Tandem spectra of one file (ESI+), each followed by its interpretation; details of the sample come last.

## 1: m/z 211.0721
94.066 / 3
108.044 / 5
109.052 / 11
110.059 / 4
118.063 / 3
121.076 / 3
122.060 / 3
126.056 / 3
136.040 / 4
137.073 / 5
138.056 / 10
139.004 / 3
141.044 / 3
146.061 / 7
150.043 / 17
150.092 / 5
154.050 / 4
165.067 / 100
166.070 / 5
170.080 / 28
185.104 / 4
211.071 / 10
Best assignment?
Likely formula C9H10N2O4 ([M+H]+, ion C9H11N2O4+). Class: Carboxylic acids and derivatives. Confidence 0.80. Retention time: 26 s.
Peaks:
- 108.044 C6H6NO+ (loss of C3H5NO3)
- 109.052 C6H7NO+•
- 136.040 C7H6NO2+ (loss of C2H5NO2)
- 138.056 C7H8NO2+ (loss of C2H3NO2)
- 150.043 C7H6N2O2+•
- 165.067 C8H9N2O2+ (loss of CH2O2)
- 211.071 precursor
Candidates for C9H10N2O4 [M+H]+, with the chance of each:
- 2-[(1-methyl-6-oxopyridine-3-carbonyl)amino]acetic acid, Cn1cc(C(=O)NCC(=O)O)ccc1=O, p=0.24
- not listed, p=0.76

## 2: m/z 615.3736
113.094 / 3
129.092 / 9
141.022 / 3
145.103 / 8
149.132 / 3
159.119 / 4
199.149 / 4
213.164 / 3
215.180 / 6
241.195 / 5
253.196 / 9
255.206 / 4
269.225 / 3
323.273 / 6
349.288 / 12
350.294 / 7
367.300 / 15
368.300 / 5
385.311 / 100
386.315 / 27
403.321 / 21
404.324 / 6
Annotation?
Likely formula C32H54O11 ([M+H]+, ion C32H55O11+). Class: Steroids and steroid derivatives. Confidence 0.93. Retention time: 280 s.
Peaks:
- 129.092 C7H13O2+
- 215.180 C16H23+
- 241.195 C18H25+
- 253.196 C19H25+
- 323.273 C24H35+
- 385.311 C26H41O2+
- 403.321 C26H43O3+

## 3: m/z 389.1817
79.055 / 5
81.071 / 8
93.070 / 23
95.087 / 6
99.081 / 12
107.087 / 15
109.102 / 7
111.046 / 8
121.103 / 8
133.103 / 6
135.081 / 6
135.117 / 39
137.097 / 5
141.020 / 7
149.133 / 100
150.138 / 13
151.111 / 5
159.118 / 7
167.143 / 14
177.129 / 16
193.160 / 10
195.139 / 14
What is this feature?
Ion formula C18H29O9+; adduct and structure open. Confidence 0.99. Retention time: 212 s.
Peaks:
- 79.055 C6H7+
- 81.071 C6H9+
- 93.070 C7H9+
- 95.087 C7H11+
- 99.081 C6H11O+
- 107.087 C8H11+
- 109.102 C8H13+
- 135.081 C9H11O+
- 135.117 C10H15+
- 137.097 C9H13O+
- 141.020 C6H5O4+
- 149.133 C11H17+
- 159.118 C12H15+
- 193.160 C13H21O+ (loss of C5H8O8)
- 195.139 C12H19O2+ (loss of C6H10O7)

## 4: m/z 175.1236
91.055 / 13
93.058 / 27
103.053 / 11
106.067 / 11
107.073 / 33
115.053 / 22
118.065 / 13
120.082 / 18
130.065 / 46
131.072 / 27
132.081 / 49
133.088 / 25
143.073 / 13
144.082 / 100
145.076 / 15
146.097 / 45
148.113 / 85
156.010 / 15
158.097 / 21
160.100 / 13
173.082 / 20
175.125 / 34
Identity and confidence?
Ion formula C11H15N2+; adduct and structure open. Confidence 0.99. Retention time: 42 s.
Peaks:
- 91.055 C7H7+ (loss of C4H8N2)
- 93.058 C6H7N+•
- 107.073 C7H9N+•
- 118.065 C8H8N+ (loss of C3H7N)
- 120.082 C8H10N+ (loss of C3H5N)
- 130.065 C9H8N+ (loss of C2H7N)
- 132.081 C9H10N+ (loss of C2H5N)
- 143.073 C10H9N+•
- 144.082 C10H10N+ (loss of CH5N)
- 145.076 C9H9N2+ (loss of C2H6)
- 146.097 C10H12N+ (loss of CH3N)
- 148.113 C10H14N+ (loss of HCN)
- 158.097 C11H12N+ (loss of NH3)
- 160.100 C10H12N2+•
- 175.125 precursor

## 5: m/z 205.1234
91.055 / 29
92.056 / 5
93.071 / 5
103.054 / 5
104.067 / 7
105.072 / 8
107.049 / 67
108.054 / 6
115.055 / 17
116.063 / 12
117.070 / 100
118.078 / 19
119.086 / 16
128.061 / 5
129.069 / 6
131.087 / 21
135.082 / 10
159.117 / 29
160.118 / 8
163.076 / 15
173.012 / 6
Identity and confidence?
Best structure, with high confidence: 2-Hydroxyibuprofen, CC(C(=O)O)c1ccc(CC(C)(C)O)cc1 (C13H18O3, [M+H-H2O]+). Class: Phenylpropanoic acids. Confidence 0.90. Retention time: 234 s.
Peaks:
- 91.055 C7H7+ benzyl/tropylium
- 93.071 C7H9+ (loss of C6H8O2)
- 103.054 C8H7+ (loss of C5H10O2)
- 107.049 C7H7O+ (loss of C6H10O)
- 115.055 C9H7+ (loss of C4H10O2)
- 116.063 C9H8+•
- 117.070 C9H9+ (loss of C4H8O2)
- 118.078 C9H10+•
- 119.086 C9H11+ (loss of C4H6O2)
- 131.087 C10H11+ (loss of C3H6O2)
- 159.117 C12H15+ (loss of CH2O2)
- 163.076 C10H11O2+ (loss of C3H6)
Candidates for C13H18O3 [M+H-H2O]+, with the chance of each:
- 2-Hydroxyibuprofen, CC(C(=O)O)c1ccc(CC(C)(C)O)cc1, p=0.90
- not listed, p=0.10

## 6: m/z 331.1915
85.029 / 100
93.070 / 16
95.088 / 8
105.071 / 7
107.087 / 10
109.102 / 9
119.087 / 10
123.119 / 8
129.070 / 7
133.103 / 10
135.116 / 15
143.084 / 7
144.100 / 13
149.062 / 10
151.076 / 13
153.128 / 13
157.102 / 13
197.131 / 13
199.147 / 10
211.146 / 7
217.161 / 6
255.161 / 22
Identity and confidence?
Ion formula C20H27O4+; adduct and structure open. Confidence 0.99. Retention time: 202 s.
Peaks:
- 85.029 C4H5O2+
- 93.070 C7H9+
- 109.102 C8H13+
- 129.070 C10H9+
- 133.103 C10H13+ (loss of C10H14O4)
- 151.076 C9H11O2+ (loss of C11H16O2)
- 153.128 C10H17O+ (loss of C10H10O3)
- 157.102 C12H13+ (loss of C8H14O4)
- 255.161 C14H23O4+ (loss of C6H4)

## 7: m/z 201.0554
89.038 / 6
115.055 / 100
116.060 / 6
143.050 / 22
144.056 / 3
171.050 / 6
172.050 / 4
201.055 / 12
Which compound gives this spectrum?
Ion formula C12H9O3+; adduct and structure open. Class: Benzodioxoles. Confidence 1.00. Retention time: 247 s.
Peaks:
- 89.038 C7H5+ (loss of C5H4O3)
- 115.055 C9H7+ (loss of C3H2O3)
- 143.050 C10H7O+ (loss of C2H2O2)
- 201.055 precursor
Candidates, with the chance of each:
- Piperic Acid, O=C(O)C=CC=Cc1ccc2c(c1)OCO2 as [M+H-H2O]+, p=0.30
- 4-(1,3-benzodioxol-5-ylmethylidene)cyclobut-2-en-1-one, O=C1C=CC1=Cc1ccc2c(c1)OCO2 as [M+H]+, p=0.03
- not listed, p=0.67

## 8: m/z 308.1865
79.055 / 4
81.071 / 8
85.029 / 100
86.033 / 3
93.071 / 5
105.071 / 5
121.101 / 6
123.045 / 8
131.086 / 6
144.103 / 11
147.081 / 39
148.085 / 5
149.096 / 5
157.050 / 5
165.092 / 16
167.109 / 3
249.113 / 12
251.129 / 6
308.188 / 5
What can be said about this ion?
Ion formula C17H26NO4+; adduct and structure open. Confidence 1.00. Retention time: 233 s.
Peaks:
- 79.055 C6H7+
- 81.071 C6H9+
- 85.029 C4H5O2+
- 93.071 C7H9+
- 105.071 C8H9+
- 121.101 C9H13+ (loss of C8H13NO4)
- 123.045 C7H7O2+ (loss of C10H19NO2)
- 131.086 C10H11+ (loss of C7H15NO4)
- 144.103 C7H14NO2+ (loss of C10H12O2)
- 147.081 C10H11O+ (loss of C7H15NO3)
- 149.096 C10H13O+ (loss of C7H13NO3)
- 157.050 C7H9O4+ (loss of C10H17N)
- 165.092 C10H13O2+ (loss of C7H13NO2)
- 249.113 C14H17O4+ (loss of C3H9N)
- 251.129 C14H19O4+ (loss of C3H7N)
- 308.188 precursor
Candidates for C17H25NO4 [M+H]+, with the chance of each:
- CC(C)c1ccc(C(=O)OC(CC(=O)[O-])C[N+](C)(C)C)cc1 (in silico), p=0.13
- CCCc1ccc(C(=O)OC(CC(=O)[O-])C[N+](C)(C)C)cc1 (in silico), p=0.04
- not listed, p=0.83

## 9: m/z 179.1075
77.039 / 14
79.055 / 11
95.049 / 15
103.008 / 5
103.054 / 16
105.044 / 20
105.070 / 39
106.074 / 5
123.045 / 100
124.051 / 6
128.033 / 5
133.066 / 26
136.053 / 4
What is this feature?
Ion formula C11H15O2+; adduct and structure open. Confidence 1.00. Retention time: 240 s.
Peaks:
- 77.039 C6H5+ (loss of C5H10O2)
- 79.055 C6H7+ (loss of C5H8O2)
- 95.049 C6H7O+ (loss of C5H8O)
- 103.054 C8H7+ (loss of C3H8O2)
- 105.070 C8H9+ (loss of C3H6O2)
- 123.045 C7H7O2+ (loss of C4H8)
- 133.066 C9H9O+ (loss of C2H6O)

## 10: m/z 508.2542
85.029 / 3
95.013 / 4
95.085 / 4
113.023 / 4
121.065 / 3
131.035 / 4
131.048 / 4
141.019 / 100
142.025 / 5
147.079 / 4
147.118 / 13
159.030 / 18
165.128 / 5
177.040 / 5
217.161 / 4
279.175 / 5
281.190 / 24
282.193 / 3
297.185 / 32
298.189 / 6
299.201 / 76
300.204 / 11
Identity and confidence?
Likely formula C26H34O9 ([M+NH4]+, ion C26H38NO9+). Confidence 0.91. Retention time: 292 s.
Peaks:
- 141.019 C6H5O4+
- 147.118 C11H15+
- 159.030 C6H7O5+
- 165.128 C11H17O+
- 177.040 C6H9O6+
- 279.175 C20H23O+
- 281.190 C20H25O+
- 297.185 C20H25O2+
- 299.201 C20H27O2+

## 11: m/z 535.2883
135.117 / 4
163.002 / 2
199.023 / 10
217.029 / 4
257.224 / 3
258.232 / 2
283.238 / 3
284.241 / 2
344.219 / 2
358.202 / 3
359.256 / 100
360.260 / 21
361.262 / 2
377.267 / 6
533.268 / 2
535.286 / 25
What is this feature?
Likely formula C27H44O9 ([M+Na]+, ion C27H44NaO9+). Class: Steroids and steroid derivatives. Confidence 0.97. Retention time: 282 s.
Peaks:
- 359.256 C21H36NaO3+ (loss of C6H8O6)
- 377.267 C21H38NaO4+ (loss of C6H6O5)
- 535.286 precursor
Candidates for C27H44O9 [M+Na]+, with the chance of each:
- Pregnanetriol 3a-O-b-glucuronide, CC(O)C1(O)CCC2C3CCC4CC(OC5OC(C(=O)O)C(O)C(O)C5O)CCC4(C)C3CCC21C, p=0.09
- CC(O)C1CCC2C3CC(O)C4CC(OC5OC(C(=O)O)C(O)C(O)C5O)CCC4(C)C3CCC12C, p=0.04
- not listed, p=0.87

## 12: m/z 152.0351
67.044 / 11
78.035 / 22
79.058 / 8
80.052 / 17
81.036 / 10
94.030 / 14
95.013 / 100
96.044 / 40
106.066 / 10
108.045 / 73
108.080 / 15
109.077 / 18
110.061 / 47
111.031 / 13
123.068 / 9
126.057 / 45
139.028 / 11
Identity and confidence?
Ion formula C7H6NO3+; adduct and structure open. Confidence 1.00. Retention time: 35 s.
Peaks:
- 78.035 C5H4N+ (loss of C2H2O3)
- 94.030 C5H4NO+ (loss of C2H2O2)
- 95.013 C5H3O2+ (loss of C2H3NO)
- 96.044 C5H6NO+ (loss of C2O2)
- 108.045 C6H6NO+ (loss of CO2)
- 111.031 C5H5NO2+•
Candidates, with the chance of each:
- N-(2-furoyl)glycine, O=C(O)CNC(=O)c1ccco1 as [M+H-H2O]+, p=0.21
- cyanomethyl furan-3-carboxylate, N#CCOC(=O)c1ccoc1 as [M+H]+, p=0.05
- not listed, p=0.74

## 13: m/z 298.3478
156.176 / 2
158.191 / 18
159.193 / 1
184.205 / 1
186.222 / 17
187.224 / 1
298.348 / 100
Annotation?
Ion formula C20H44N+; adduct and structure open. Class: Organonitrogen compounds. Confidence 1.00. Retention time: 408 s.
Peaks:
- 156.176 C10H22N+ (loss of C10H22)
- 158.191 C10H24N+ (loss of C10H20)
- 186.222 C12H28N+ (loss of C8H16)
- 298.348 precursor

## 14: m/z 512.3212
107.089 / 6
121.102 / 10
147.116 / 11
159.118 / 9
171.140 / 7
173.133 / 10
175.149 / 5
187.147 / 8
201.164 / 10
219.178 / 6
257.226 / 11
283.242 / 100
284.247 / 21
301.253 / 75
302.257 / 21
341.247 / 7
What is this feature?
Likely formula C27H42O8 ([M+NH4]+, ion C27H46NO8+). Class: Steroids and steroid derivatives. Confidence 0.93. Retention time: 327 s.
Peaks:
- 121.102 C9H13+
- 159.118 C12H15+
- 173.133 C13H17+
- 175.149 C13H19+
- 201.164 C15H21+
- 257.226 C19H29+
- 283.242 C21H31+
- 301.253 C21H33O+
Candidates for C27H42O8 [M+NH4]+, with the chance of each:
- CC(=O)C1CCC2C3CCC4CC(OC5OC(C(=O)O)C(O)C(O)C5O)CCC4(C)C3CCC12C (in silico), p=0.19
- not listed, p=0.81

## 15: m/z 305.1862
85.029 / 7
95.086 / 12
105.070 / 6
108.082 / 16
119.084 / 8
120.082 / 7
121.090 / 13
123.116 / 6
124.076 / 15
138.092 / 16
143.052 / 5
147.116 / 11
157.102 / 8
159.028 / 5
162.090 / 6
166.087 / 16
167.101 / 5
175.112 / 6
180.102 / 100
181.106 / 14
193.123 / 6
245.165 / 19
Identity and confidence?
Ion formula C17H25N2O3+; adduct and structure open. Confidence 0.98. Retention time: 218 s.
Peaks:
- 85.029 C4H5O2+
- 95.086 C7H11+
- 105.070 C8H9+
- 108.082 C7H10N+ (loss of C10H15NO3)
- 120.082 C8H10N+ (loss of C9H15NO3)
- 121.090 C8H11N+•
- 124.076 C7H10NO+ (loss of C10H15NO2)
- 138.092 C8H12NO+ (loss of C9H13NO2)
- 157.102 C12H13+ (loss of C5H12N2O3)
- 166.087 C9H12NO2+ (loss of C8H13NO)
- 175.112 C12H15O+ (loss of C5H10N2O2)
- 180.102 C10H14NO2+ (loss of C7H11NO)
- 193.123 C12H17O2+ (loss of C5H8N2O)
- 245.165 C15H21N2O+ (loss of C2H4O2)

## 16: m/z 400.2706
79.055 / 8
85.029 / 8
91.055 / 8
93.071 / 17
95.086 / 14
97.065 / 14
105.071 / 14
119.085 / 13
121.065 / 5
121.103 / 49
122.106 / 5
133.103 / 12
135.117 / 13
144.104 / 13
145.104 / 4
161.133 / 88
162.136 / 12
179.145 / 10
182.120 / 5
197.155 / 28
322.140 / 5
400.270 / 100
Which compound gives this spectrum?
Ion formula C21H38NO6+; adduct and structure open. Confidence 0.99. Retention time: 234 s.
Peaks:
- 79.055 C6H7+
- 85.029 C4H5O2+
- 91.055 C7H7+
- 93.071 C7H9+
- 95.086 C7H11+
- 97.065 C6H9O+
- 105.071 C8H9+
- 121.065 C8H9O+
- 121.103 C9H13+
- 133.103 C10H13+
- 135.117 C10H15+
- 161.133 C12H17+
- 179.145 C12H19O+
- 197.155 C12H21O2+
- 400.270 precursor

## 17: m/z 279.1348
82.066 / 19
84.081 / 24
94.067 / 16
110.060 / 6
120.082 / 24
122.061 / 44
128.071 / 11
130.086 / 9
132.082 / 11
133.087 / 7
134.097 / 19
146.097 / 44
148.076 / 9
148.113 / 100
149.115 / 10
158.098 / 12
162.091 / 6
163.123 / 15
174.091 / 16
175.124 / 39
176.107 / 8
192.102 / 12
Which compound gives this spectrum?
Ion formula C14H19N2O4+; adduct and structure open. This ion alone may not settle the call. Confidence 0.93. Retention time: 161 s.
Peaks:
- 82.066 C5H8N+ (loss of C9H11NO4)
- 84.081 C5H10N+ (loss of C9H9NO4)
- 110.060 C6H8NO+ (loss of C8H11NO3)
- 120.082 C8H10N+ (loss of C6H9NO4)
- 122.061 C7H8NO+ (loss of C7H11NO3)
- 128.071 C6H10NO2+ (loss of C8H9NO2)
- 132.082 C9H10N+ (loss of C5H9NO4)
- 134.097 C9H12N+ (loss of C5H7NO4)
- 146.097 C10H12N+ (loss of C4H7NO4)
- 148.076 C9H10NO+ (loss of C5H9NO3)
- 148.113 C10H14N+ (loss of C4H5NO4)
- 158.098 C11H12N+ (loss of C3H7NO4)
- 162.091 C10H12NO+ (loss of C4H7NO3)
- 163.123 C10H15N2+ (loss of C4H4O4)
- 174.091 C11H12NO+ (loss of C3H7NO3)
- 175.124 C11H15N2+ (loss of C3H4O4)
- 176.107 C11H14NO+ (loss of C3H5NO3)
- 192.102 C11H14NO2+ (loss of C3H5NO2)

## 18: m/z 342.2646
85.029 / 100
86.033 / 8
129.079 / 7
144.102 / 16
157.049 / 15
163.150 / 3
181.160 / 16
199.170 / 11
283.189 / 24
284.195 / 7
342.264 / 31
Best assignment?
Ion formula C19H36NO4+; adduct and structure open. Class: Fatty Acyls. Confidence 1.00. Retention time: 313 s.
Peaks:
- 85.029 C4H5O2+
- 144.102 C7H14NO2+ (loss of C12H22O2)
- 157.049 C7H9O4+ (loss of C12H27N)
- 181.160 C12H21O+ (loss of C7H15NO3)
- 199.170 C12H23O2+ (loss of C7H13NO2)
- 342.264 precursor

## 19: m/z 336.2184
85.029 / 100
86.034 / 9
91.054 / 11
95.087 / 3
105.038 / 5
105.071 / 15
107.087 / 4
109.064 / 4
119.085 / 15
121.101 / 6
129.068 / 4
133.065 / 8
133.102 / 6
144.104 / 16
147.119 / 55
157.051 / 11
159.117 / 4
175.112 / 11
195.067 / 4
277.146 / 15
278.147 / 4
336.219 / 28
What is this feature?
Ion formula C19H30NO4+; adduct and structure open. Class: Fatty Acyls. Confidence 1.00. Retention time: 252 s.
Peaks:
- 85.029 C4H5O2+
- 91.054 C7H7+
- 105.071 C8H9+
- 119.085 C9H11+
- 121.101 C9H13+
- 133.065 C9H9O+
- 133.102 C10H13+
- 157.051 C7H9O4+ (loss of C12H21N)
- 175.112 C12H15O+ (loss of C7H15NO3)
- 336.219 precursor

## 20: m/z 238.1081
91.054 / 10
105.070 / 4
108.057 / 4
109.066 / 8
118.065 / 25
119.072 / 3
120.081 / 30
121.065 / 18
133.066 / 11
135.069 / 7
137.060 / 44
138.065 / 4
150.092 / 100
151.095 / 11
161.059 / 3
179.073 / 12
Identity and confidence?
Likely formula C12H15NO4 ([M+H]+, ion C12H16NO4+). Class: Carboxylic acids and derivatives. Confidence 1.00. Retention time: 183 s.
Peaks:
- 91.054 C7H7+ (loss of C5H9NO4)
- 105.070 C8H9+ (loss of C4H7NO4)
- 109.066 C7H9O+ (loss of C5H7NO3)
- 118.065 C8H8N+ (loss of C4H8O4)
- 120.081 C8H10N+ (loss of C4H6O4)
- 121.065 C8H9O+ (loss of C4H7NO3)
- 133.066 C9H9O+ (loss of C3H7NO3)
- 137.060 C8H9O2+ (loss of C4H7NO2)
- 150.092 C9H12NO+ (loss of C3H4O3)
Candidates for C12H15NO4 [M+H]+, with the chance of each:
- N-Acetyl-O-methyltyrosine, COc1ccc(CC(NC(C)=O)C(=O)O)cc1, p=0.30
- not listed, p=0.70

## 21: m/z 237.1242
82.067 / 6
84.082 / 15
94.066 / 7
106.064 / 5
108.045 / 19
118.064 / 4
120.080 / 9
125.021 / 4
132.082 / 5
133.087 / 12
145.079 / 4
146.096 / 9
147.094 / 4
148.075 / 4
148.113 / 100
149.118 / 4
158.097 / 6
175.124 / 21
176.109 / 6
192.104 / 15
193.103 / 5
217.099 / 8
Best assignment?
Ion formula C12H17N2O3+; adduct and structure open. Confidence 0.99. Retention time: 41 s.
Peaks:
- 84.082 C5H10N+ (loss of C7H7NO3)
- 94.066 C6H8N+ (loss of C6H9NO3)
- 108.045 C6H6NO+ (loss of C6H11NO2)
- 132.082 C9H10N+ (loss of C3H7NO3)
- 146.096 C10H12N+ (loss of C2H5NO3)
- 148.113 C10H14N+ (loss of C2H3NO3)
- 158.097 C11H12N+ (loss of CH5NO3)
- 175.124 C11H15N2+ (loss of CH2O3)
- 176.109 C11H14NO+ (loss of CH3NO2)

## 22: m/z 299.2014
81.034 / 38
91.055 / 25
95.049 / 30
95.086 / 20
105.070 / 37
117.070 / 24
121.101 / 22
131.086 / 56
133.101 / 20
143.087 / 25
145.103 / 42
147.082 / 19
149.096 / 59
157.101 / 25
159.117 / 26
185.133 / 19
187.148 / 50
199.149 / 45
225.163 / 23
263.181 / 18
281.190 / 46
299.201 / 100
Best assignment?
Ion formula C20H27O2+; adduct and structure open. Confidence 1.00. Retention time: 293 s.
Peaks:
- 81.034 C5H5O+
- 91.055 C7H7+
- 95.049 C6H7O+
- 95.086 C7H11+
- 105.070 C8H9+ (loss of C12H18O2)
- 117.070 C9H9+ (loss of C11H18O2)
- 121.101 C9H13+ (loss of C11H14O2)
- 131.086 C10H11+ (loss of C10H16O2)
- 133.101 C10H13+ (loss of C10H14O2)
- 143.087 C11H11+ (loss of C9H16O2)
- 147.082 C10H11O+ (loss of C10H16O)
- 149.096 C10H13O+ (loss of C10H14O)
- 157.101 C12H13+ (loss of C8H14O2)
- 159.117 C12H15+ (loss of C8H12O2)
- 185.133 C14H17+ (loss of C6H10O2)
- 187.148 C14H19+ (loss of C6H8O2)
- 199.149 C15H19+ (loss of C5H8O2)
- 263.181 C20H23+ (loss of 2 H2O)
- 281.190 C20H25O+ (loss of H2O)
- 299.201 precursor

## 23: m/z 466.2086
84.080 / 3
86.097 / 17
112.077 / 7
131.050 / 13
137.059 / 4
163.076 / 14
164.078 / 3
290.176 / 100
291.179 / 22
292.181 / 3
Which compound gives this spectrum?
Likely formula C23H31NO9 ([M+H]+, ion C23H32NO9+). Class: Organooxygen compounds. Confidence 0.95. Retention time: 229 s.
Peaks:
- 86.097 C5H12N+
- 112.077 C6H10NO+
- 131.050 C9H7O+
- 163.076 C10H11O2+
- 290.176 C17H24NO3+ (loss of C6H8O6)
Candidates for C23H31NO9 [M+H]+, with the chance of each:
- COc1cc(CCC=CC(=O)N2CCCCC2)ccc1OC1OC(C(=O)O)C(O)C(O)C1O (in silico), p=0.19
- not listed, p=0.81

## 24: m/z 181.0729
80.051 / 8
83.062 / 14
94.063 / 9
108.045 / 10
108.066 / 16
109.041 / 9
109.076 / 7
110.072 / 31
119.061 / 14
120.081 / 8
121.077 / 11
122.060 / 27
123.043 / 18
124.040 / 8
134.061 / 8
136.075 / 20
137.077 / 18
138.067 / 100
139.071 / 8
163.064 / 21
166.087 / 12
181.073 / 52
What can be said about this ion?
Likely formula C7H8N4O2 ([M+H]+, ion C7H9N4O2+). Confidence 0.97. Retention time: 30 s.
Peaks:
- 108.045 C6H6NO+ (loss of CH3N3O)
- 109.041 C5H5N2O+ (loss of C2H4N2O)
- 109.076 C6H9N2+ (loss of CN2O2)
- 110.072 C5H8N3+ (loss of C2HNO2)
- 123.043 C5H5N3O+•
- 124.040 C6H6NO2+ (loss of CH3N3)
- 136.075 C6H8N4+•
- 138.067 C6H8N3O+ (loss of HNCO)
- 181.073 precursor
Candidates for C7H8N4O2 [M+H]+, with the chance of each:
- Theobromine, Cn1cnc2c1c(=O)[nH]c(=O)n2C, p=0.45
- 1,3-dimethyl-7H-purine-2,8-dione, Cn1cc2[nH]c(=O)nc-2n(C)c1=O, p=0.04
- 3,7-dimethyl-9H-purine-6,8-dione, Cn1cnc(=O)c2c1[nH]c(=O)n2C, p=0.04
- not listed, p=0.47

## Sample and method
Organism or sample type: Homo sapiens
Instrument: maXis
Material: urine
Treatment: storage in fridge for 24 hours
Project: Urine Storage Study 5.16.22
Keywords: Human, Urine, Metabolomics, Storage Study
Repository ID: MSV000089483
